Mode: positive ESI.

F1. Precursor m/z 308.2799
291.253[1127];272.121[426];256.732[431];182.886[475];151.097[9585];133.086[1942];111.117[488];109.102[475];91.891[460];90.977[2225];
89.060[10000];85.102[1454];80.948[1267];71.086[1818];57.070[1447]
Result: Likely formula C16H34O4 ([M+NH4]+, ion C16H38NO4+). Class: Organooxygen compounds. It comes off at 324 s.
Candidates for C16H34O4 [M+NH4]+, with the chance of each: 2-[2-(2-decoxyethoxy)ethoxy]ethanol, CCCCCCCCCCOCCOCCOCCO 49%; 2-[2-[2-(8-methylnonoxy)ethoxy]ethoxy]ethanol, CC(C)CCCCCCCOCCOCCOCCO 14%; 2-[2-[2-(3-methylnonoxy)ethoxy]ethoxy]ethanol, CCCCCCC(C)CCOCCOCCOCCO 6%; 2-[2-[2-(7-methylnonoxy)ethoxy]ethoxy]ethanol, CCC(C)CCCCCCOCCOCCOCCO 4%; other 27%
Peak formulas, by exact mass: 57.070: C4H9+; 71.086: C5H11+; 85.102: C6H13+; 109.102: C8H13+; 111.117: C8H15+; 151.097: C6H15O4+; 291.253: C16H35O4+ loss of NH3

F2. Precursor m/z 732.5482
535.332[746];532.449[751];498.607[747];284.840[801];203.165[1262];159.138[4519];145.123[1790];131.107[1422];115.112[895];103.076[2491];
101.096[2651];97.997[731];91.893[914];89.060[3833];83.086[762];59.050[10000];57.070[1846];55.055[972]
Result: Likely formula C36H74O13 ([M+NH4]+, ion C36H78NO13+). It comes off at 317 s.
Peak formulas, by exact mass: 55.055: C4H7+; 57.070: C4H9+; 59.050: C3H7O+; 83.086: C6H11+; 89.060: C4H9O2+; 101.096: C6H13O+; 103.076: C5H11O2+; 115.112: C7H15O+; 131.107: C7H15O2+; 145.123: C8H17O2+; 159.138: C9H19O2+; 203.165: C11H23O3+

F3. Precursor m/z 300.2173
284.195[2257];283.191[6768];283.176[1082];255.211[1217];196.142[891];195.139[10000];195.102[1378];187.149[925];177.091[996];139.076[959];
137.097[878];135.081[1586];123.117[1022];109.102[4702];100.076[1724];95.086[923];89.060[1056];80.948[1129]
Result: Likely formula C16H26O4 ([M+NH4]+, ion C16H30NO4+). It comes off at 313 s.
Peak formulas, by exact mass: 95.086: C7H11+; 109.102: C8H13+; 123.117: C9H15+; 135.081: C9H11O+; 137.097: C9H13O+; 139.076: C8H11O2+; 187.149: C14H19+; 195.139: C12H19O2+; 283.191: C16H27O4+ loss of NH3

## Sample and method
Source: Homo sapiens
Instrument: Q Exactive
Material: serum
Study: U19 T1000 Serum Untargeted Metabolomics
Keywords: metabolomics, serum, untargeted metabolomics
